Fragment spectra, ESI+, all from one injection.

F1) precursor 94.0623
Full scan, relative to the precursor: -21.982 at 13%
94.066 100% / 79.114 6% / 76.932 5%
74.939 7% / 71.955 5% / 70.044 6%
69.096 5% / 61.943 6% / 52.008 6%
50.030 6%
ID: No confident match or formula. Eluted at 8.9 min. Collision energy 40.

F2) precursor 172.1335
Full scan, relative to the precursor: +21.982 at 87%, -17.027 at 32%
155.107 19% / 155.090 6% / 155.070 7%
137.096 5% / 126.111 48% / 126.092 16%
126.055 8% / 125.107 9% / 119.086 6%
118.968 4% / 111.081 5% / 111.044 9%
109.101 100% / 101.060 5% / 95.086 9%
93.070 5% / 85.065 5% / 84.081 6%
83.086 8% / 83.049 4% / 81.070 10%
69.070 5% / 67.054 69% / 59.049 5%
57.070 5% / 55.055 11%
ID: The ion is C9H18NO2+. Eluted at 8.9 min. Collision energy 40.
Fragment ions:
- m/z 155.107 C9H15O2+ loss of NH3
- m/z 137.096 C9H13O+ loss of H2O + NH3
- m/z 119.086 C9H11+ loss of 2 H2O + NH3
- m/z 111.081 C7H11O+ loss of C2H7NO
- m/z 109.101 C8H13+ loss of CH5NO2
- m/z 101.060 C5H9O2+ loss of C4H9N
- m/z 95.086 C7H11+ loss of C2H7NO2
- m/z 93.070 C7H9+ loss of C2H9NO2
- m/z 85.065 C5H9O+ loss of C4H9NO
- m/z 83.086 C6H11+ loss of C3H7NO2
- m/z 83.049 C5H7O+ loss of C4H11NO
- m/z 81.070 C6H9+ loss of C3H9NO2
- m/z 69.070 C5H9+ loss of C4H9NO2
- m/z 67.054 C5H7+ loss of C4H11NO2
- m/z 59.049 C3H7O+ loss of C6H11NO
- m/z 57.070 C4H9+ loss of C5H9NO2
- m/z 55.055 C4H7+ loss of C5H11NO2

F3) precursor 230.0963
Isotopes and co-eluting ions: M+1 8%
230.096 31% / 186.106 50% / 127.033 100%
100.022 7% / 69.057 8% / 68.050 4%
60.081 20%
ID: Neutral formula C9H15N3O2S ([M+H]+); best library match Ergothioneine, SMILES C[N+](C)(C)C(Cc1c[nH]c(=S)[nH]1)C(=O)[O-]. Class: Carboxylic acids and derivatives. Eluted at 8.9 min. Collision energy 40.
Fragment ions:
- m/z 230.096 C9H16N3O2S+ (precursor)
- m/z 186.106 C8H16N3S+ loss of CO2
- m/z 127.033 C5H7N2S+ loss of C4H9NO2
- m/z 100.022 C4H6NS+ loss of C5H10N2O2
- m/z 68.050 C4H6N+ loss of C5H10N2O2S
- m/z 60.081 C3H10N+ protonated trimethylamine

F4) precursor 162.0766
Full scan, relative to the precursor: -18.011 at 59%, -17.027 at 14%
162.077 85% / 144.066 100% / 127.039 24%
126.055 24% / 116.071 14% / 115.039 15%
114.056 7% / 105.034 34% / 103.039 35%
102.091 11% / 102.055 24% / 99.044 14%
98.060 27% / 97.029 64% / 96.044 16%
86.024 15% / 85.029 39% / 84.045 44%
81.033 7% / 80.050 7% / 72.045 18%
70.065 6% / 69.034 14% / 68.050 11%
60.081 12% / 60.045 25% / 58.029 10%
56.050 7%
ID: The ion is C6H12NO4+. Eluted at 9.0 min. Collision energy 40.
Fragment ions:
- m/z 162.077 C6H12NO4+ (precursor)
- m/z 144.066 C6H10NO3+ loss of H2O
- m/z 127.039 C6H7O3+ loss of H2O + NH3
- m/z 126.055 C6H8NO2+ loss of 2 H2O
- m/z 116.071 C5H10NO2+ loss of CH2O2
- m/z 115.039 C5H7O3+ loss of CH5NO
- m/z 114.056 C5H8NO2+ loss of CH4O2
- m/z 103.039 C4H7O3+ loss of C2H5NO
- m/z 102.055 C4H8NO2+ loss of C2H4O2
- m/z 99.044 C5H7O2+ loss of CH5NO2
- m/z 98.060 C5H8NO+ loss of CH2O2 + H2O
- m/z 97.029 C5H5O2+ loss of CH7NO2
- m/z 96.044 C5H6NO+ loss of CH6O3
- m/z 86.024 C3H4NO2+ loss of C3H8O2
- m/z 85.029 C4H5O2+ loss of C2H7NO2
- m/z 84.045 C4H6NO+ loss of C2H6O3
- m/z 81.033 C5H5O+ loss of CH7NO3
- m/z 80.050 C5H6N+ loss of CH6O4
- m/z 72.045 C3H6NO+ loss of C3H6O3
- m/z 70.065 C4H8N+ loss of C2H4O4
- m/z 69.034 C4H5O+ loss of C2H7NO3
- m/z 68.050 C4H6N+ loss of C2H6O4
- m/z 60.081 C3H10N+ loss of C3H2O4
- m/z 60.045 C2H6NO+ loss of C4H6O3
- m/z 58.029 C2H4NO+ loss of C4H8O3
- m/z 56.050 C3H6N+ loss of C3H6O4

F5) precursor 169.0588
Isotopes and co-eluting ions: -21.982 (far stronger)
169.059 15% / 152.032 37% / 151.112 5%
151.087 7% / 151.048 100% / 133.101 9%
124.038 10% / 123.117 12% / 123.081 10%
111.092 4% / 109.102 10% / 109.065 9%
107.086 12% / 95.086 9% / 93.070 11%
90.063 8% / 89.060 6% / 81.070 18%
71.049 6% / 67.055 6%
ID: The ion is C5H10N2NaO3+. Another ion of the same compound would help confirm this. Eluted at 9.0 min. Collision energy 40.
Fragment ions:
- m/z 169.059 C5H10N2NaO3+ (precursor)
- m/z 152.032 C5H7NNaO3+ loss of NH3
- m/z 151.048 C5H8N2NaO2+ loss of H2O
- m/z 124.038 C4H7NNaO2+ loss of CH3NO
- m/z 89.060 C4H9O2+ loss of CHN2NaO
- m/z 71.049 C4H7O+ loss of CH3N2NaO2
- m/z 67.055 C5H7+ loss of H3N2NaO3

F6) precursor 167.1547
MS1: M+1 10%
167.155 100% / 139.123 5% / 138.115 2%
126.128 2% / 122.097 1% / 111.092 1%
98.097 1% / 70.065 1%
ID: The ion is C10H19N2+. Eluted at 9.0 min. Collision energy 40.
Fragment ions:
- m/z 167.155 C10H19N2+ (precursor)
- m/z 139.123 C8H15N2+ loss of C2H4
- m/z 126.128 C8H16N+ loss of C2H3N
- m/z 122.097 C8H12N+ loss of C2H7N
- m/z 111.092 C6H11N2+ loss of C4H8
- m/z 98.097 C6H12N+ loss of C4H7N
- m/z 70.065 C4H8N+ loss of C6H11N

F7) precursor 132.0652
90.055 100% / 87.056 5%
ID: Ion C5H10NO3+, likely [M+H]+ of C5H9NO3; structure open. Likely class: Carboxylic acids and derivatives. Eluted at 9.0 min. Collision energy 40.
Fragment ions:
- m/z 90.055 C3H8NO2+ loss of C2H2O
Ranked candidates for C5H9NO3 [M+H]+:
- N-acetylalanine, CC(=O)NC(C)C(=O)O, p=28%
- something else, p=72%

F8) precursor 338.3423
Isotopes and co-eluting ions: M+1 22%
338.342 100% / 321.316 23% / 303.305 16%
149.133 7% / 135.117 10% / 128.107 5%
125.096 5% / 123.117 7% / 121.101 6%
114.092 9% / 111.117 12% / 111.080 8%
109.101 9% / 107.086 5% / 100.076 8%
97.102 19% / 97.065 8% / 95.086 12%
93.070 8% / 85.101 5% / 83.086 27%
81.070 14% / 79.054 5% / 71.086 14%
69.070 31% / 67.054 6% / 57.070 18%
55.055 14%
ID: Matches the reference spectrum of FA 22:1 amide: C22H43NO, ion [M+H]+. The chain is known only by its carbons and double bonds. Belongs to fatty acid amide. Eluted at 9.0 min. Collision energy 40.
Fragment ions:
- m/z 338.342 C22H44NO+ (precursor)
- m/z 321.316 C22H41O+ loss of NH3
- m/z 303.305 C22H39+ loss of H2O + NH3
- m/z 149.133 C11H17+ loss of C11H27NO
- m/z 135.117 C10H15+
- m/z 128.107 C7H14NO+
- m/z 125.096 C8H13O+
- m/z 123.117 C9H15+
- m/z 121.101 C9H13+
- m/z 114.092 C6H12NO+
- m/z 111.117 C8H15+
- m/z 111.080 C7H11O+
- m/z 109.101 C8H13+
- m/z 107.086 C8H11+
- m/z 100.076 C5H10NO+
- m/z 97.102 C7H13+
- m/z 97.065 C6H9O+
- m/z 95.086 C7H11+
- m/z 93.070 C7H9+
- m/z 85.101 C6H13+
- m/z 83.086 C6H11+
- m/z 81.070 C6H9+
- m/z 79.054 C6H7+
- m/z 71.086 C5H11+
- m/z 69.070 C5H9+
- m/z 67.054 C5H7+
- m/z 57.070 C4H9+
- m/z 55.055 C4H7+

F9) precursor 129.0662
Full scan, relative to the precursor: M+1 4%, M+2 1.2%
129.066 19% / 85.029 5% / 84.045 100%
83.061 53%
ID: The ion is C5H9N2O2+. Likely class: Carboxylic acids and derivatives. Eluted at 9.0 min. Collision energy 40.
Fragment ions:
- m/z 129.066 C5H9N2O2+ (precursor)
- m/z 85.029 C4H5O2+ loss of CH4N2
- m/z 84.045 C4H6NO+ loss of CH3NO
- m/z 83.061 C4H7N2+ loss of CH2O2
Ranked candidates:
- Glutamine, NC(=O)CCC(N)C(=O)O as [M+H-H2O]+, p=30%
- 2-Amino-4-cyanobutanoic acid, N#CCCC(N)C(=O)O as [M+H]+, p=17%
- 5-amino-3,4-dihydro-2H-pyrrole-2-carboxylic acid, NC1=NC(C(=O)O)CC1 as [M+H]+, p=6%
- something else, p=47%

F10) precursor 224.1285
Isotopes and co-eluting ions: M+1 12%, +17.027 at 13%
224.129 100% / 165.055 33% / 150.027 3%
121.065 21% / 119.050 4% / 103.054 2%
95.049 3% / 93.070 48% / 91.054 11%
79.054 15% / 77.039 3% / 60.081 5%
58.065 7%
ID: The ion is C12H18NO3+. Eluted at 9.0 min. Collision energy 40.
Fragment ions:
- m/z 224.129 C12H18NO3+ (precursor)
- m/z 165.055 C9H9O3+ loss of C3H9N
- m/z 121.065 C8H9O+ loss of C4H9NO2
- m/z 119.050 C8H7O+ loss of C4H11NO2
- m/z 103.054 C8H7+ loss of C4H11NO3
- m/z 95.049 C6H7O+ loss of C6H11NO2
- m/z 93.070 C7H9+ loss of C5H9NO3
- m/z 91.054 C7H7+ loss of C5H11NO3
- m/z 79.054 C6H7+ loss of C6H11NO3
- m/z 77.039 C6H5+ loss of C6H13NO3
- m/z 60.081 C3H10N+ loss of C9H8O3
- m/z 58.065 C3H8N+ loss of C9H10O3
Ranked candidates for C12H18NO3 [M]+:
- tyrosine betaine, C[N+](C)(C)C(Cc1ccc(O)cc1)C(=O)O, p=10%
- C[N+](C)(C)CC(OC(=O)O)c1ccccc1 (in silico), p=5%
- something else, p=85%

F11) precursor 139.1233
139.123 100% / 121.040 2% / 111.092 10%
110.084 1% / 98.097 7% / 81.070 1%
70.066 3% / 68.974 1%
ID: The ion is C8H15N2+. Eluted at 9.0 min. Collision energy 40.
Fragment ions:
- m/z 139.123 C8H15N2+ (precursor)
- m/z 111.092 C6H11N2+ loss of C2H4
- m/z 98.097 C6H12N+ loss of C2H3N
- m/z 81.070 C6H9+ loss of C2H6N2
- m/z 70.066 C4H8N+ loss of C4H7N

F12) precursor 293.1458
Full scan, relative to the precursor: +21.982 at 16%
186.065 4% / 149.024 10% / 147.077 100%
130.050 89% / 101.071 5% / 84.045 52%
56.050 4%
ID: The ion is C10H21N4O6+. Likely class: Carboxylic acids and derivatives. Eluted at 9.0 min. Collision energy 40.
Fragment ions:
- m/z 149.024 C8H5O3+ loss of C2H16N4O3
- m/z 147.077 C5H11N2O3+ loss of C5H10N2O3
- m/z 130.050 C5H8NO3+ loss of C5H13N3O3
- m/z 101.071 C4H9N2O+ loss of C6H12N2O5
- m/z 84.045 C4H6NO+
- m/z 56.050 C3H6N+

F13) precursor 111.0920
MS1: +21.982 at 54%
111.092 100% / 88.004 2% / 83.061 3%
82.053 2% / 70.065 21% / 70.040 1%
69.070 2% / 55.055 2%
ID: The ion is C6H11N2+. Eluted at 9.0 min. Collision energy 40.
Fragment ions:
- m/z 111.092 C6H11N2+ (precursor)
- m/z 83.061 C4H7N2+ loss of C2H4
- m/z 70.065 C4H8N+ loss of C2H3N
- m/z 69.070 C5H9+ loss of CH2N2
- m/z 55.055 C4H7+ loss of C2H4N2

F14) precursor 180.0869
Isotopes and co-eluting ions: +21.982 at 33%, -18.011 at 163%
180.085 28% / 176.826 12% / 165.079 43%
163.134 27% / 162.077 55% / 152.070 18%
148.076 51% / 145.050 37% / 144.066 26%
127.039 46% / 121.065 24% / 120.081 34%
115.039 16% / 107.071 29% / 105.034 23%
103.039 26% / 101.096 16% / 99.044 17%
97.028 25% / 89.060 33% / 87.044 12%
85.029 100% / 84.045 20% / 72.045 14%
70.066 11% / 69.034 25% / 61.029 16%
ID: The ion is C6H14NO5+. Eluted at 9.0 min. Collision energy 40.
Fragment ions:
- m/z 162.077 C6H12NO4+ loss of H2O
- m/z 145.050 C6H9O4+ loss of H2O + NH3
- m/z 144.066 C6H10NO3+ loss of 2 H2O
- m/z 127.039 C6H7O3+ loss of 2 H2O + NH3
- m/z 115.039 C5H7O3+ loss of CH7NO2
- m/z 107.071 C4H11O3+ loss of C2H3NO2
- m/z 103.039 C4H7O3+ loss of C2H7NO2
- m/z 99.044 C5H7O2+ loss of CH7NO3
- m/z 97.028 C5H5O2+ loss of CH9NO3
- m/z 89.060 C4H9O2+ loss of C2H5NO3
- m/z 87.044 C4H7O2+ loss of C2H7NO3
- m/z 85.029 C4H5O2+ loss of C2H9NO3
- m/z 84.045 C4H6NO+ loss of C2H8O4
- m/z 72.045 C3H6NO+ loss of C3H8O4
- m/z 70.066 C4H8N+ loss of C2H6O5
- m/z 69.034 C4H5O+ loss of C2H9NO4
- m/z 61.029 C2H5O2+ loss of C4H9NO3
Ranked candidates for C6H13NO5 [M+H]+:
- Glucosamine, NC1C(O)OC(CO)C(O)C1O, p=19%
- Kanosamine, NC(C(O)C=O)C(O)C(O)CO, p=13%
- 2-amino-3,4,5,6-tetrahydroxyhexanal, NC(C=O)C(O)C(O)C(O)CO, p=9%
- something else, p=59%

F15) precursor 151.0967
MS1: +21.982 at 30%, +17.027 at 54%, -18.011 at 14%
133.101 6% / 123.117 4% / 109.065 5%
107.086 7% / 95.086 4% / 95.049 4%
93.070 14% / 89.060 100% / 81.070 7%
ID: Ion C6H15O4+, likely [M+H]+ of C6H14O4; structure open. Likely class: Organooxygen compounds. Eluted at 9.0 min. Collision energy 40.
Fragment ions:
- m/z 89.060 C4H9O2+ loss of C2H6O2
Ranked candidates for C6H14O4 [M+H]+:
- Triethylene glycol, OCCOCCOCCO, p=51%
- something else, p=49%

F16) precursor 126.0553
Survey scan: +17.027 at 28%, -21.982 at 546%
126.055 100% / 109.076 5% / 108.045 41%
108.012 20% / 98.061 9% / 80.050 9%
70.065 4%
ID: Ion C6H8NO2+, likely [M+H]+ of C6H7NO2; structure open. Eluted at 9.1 min. Collision energy 40.
Fragment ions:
- m/z 126.055 C6H8NO2+ (precursor)
- m/z 108.045 C6H6NO+ loss of H2O
- m/z 98.061 C5H8NO+ loss of CO
- m/z 80.050 C5H6N+ loss of CH2O2
- m/z 70.065 C4H8N+ loss of C2O2
Ranked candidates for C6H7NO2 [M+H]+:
- 4-Aminocatechol, Nc1ccc(O)c(O)c1, p=8%
- 4-iminocyclohexa-1,5-diene-1,3-diol, N=C1C=CC(O)=CC1O, p=4%
- something else, p=88%

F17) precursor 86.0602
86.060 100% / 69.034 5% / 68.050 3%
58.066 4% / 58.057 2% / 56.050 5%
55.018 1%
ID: Ion C4H8NO+, likely [M+H]+ of C4H7NO; structure open. Eluted at 9.1 min. Collision energy 40.
Fragment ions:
- m/z 86.060 C4H8NO+ (precursor)
- m/z 69.034 C4H5O+ loss of NH3
- m/z 68.050 C4H6N+ loss of H2O
- m/z 58.066 C3H8N+ loss of CO
- m/z 56.050 C3H6N+ loss of CH2O
- m/z 55.018 C3H3O+ loss of CH5N
Ranked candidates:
- 2-Pyrrolidinone, OC1=NCCC1 as [M+H]+, p=4%
- gamma-Aminobutyric acid, NCCCC(=O)O as [M+H-H2O]+, p=3%
- 3-methyl-4,5-dihydro-1,2-oxazole, CC1=NOCC1 as [M+H]+, p=3%
- something else, p=90%

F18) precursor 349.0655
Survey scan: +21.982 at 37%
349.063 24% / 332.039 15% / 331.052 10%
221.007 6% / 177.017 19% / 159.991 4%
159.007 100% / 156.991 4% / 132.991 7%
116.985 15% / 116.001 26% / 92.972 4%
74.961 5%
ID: No confident match or formula. Eluted at 9.1 min. Collision energy 40.

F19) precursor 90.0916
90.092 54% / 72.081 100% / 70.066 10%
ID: The ion is C4H12NO+. Likely class: Organonitrogen compounds. May be an in-source fragment. Eluted at 9.1 min. Collision energy 40.
Fragment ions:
- m/z 90.092 C4H12NO+ (precursor)
- m/z 72.081 C4H10N+ loss of H2O

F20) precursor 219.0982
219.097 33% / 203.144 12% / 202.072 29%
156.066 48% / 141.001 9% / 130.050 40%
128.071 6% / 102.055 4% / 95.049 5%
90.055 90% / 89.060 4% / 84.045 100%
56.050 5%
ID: Level 3: C8H14N2O5 | [M+H]+ | Gamma-Glutamylalanine or isomer | CC(NC(=O)CCC(N)C(=O)O)C(=O)O. (Carboxylic acids and derivatives). Eluted at 9.1 min. Collision energy 40.
Fragment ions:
- m/z 219.097 C8H15N2O5+ (precursor)
- m/z 202.072 C8H12NO5+ loss of NH3
- m/z 156.066 C7H10NO3+ loss of CH5NO2
- m/z 130.050 C5H8NO3+ loss of C3H7NO2
- m/z 128.071 C6H10NO2+ loss of C2H5NO3
- m/z 102.055 C4H8NO2+ loss of C4H7NO3
- m/z 90.055 C3H8NO2+ loss of C5H7NO3
- m/z 84.045 C4H6NO+ loss of C4H9NO4
- m/z 56.050 C3H6N+ loss of C5H9NO5

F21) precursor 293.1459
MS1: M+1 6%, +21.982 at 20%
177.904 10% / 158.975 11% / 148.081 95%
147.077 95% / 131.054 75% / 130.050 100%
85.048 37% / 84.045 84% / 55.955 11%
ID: The ion is C10H21N4O6+. Likely class: Carboxylic acids and derivatives. Eluted at 9.1 min. Collision energy 40.
Fragment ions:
- m/z 147.077 C5H11N2O3+ loss of C5H10N2O3
- m/z 130.050 C5H8NO3+ loss of C5H13N3O3
- m/z 84.045 C4H6NO+

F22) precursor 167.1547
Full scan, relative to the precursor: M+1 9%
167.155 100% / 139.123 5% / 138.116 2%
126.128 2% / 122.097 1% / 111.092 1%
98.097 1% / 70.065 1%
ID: The ion is C10H19N2+. Eluted at 9.1 min. Collision energy 40.
Fragment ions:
- m/z 167.155 C10H19N2+ (precursor)
- m/z 139.123 C8H15N2+ loss of C2H4
- m/z 126.128 C8H16N+ loss of C2H3N
- m/z 122.097 C8H12N+ loss of C2H7N
- m/z 111.092 C6H11N2+ loss of C4H8
- m/z 98.097 C6H12N+ loss of C4H7N
- m/z 70.065 C4H8N+ loss of C6H11N

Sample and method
Instrument: Thermo Q Exactive HF-X Orbitrap
Method: positive ion data-dependent MS/MS
Run type: pooled QC
This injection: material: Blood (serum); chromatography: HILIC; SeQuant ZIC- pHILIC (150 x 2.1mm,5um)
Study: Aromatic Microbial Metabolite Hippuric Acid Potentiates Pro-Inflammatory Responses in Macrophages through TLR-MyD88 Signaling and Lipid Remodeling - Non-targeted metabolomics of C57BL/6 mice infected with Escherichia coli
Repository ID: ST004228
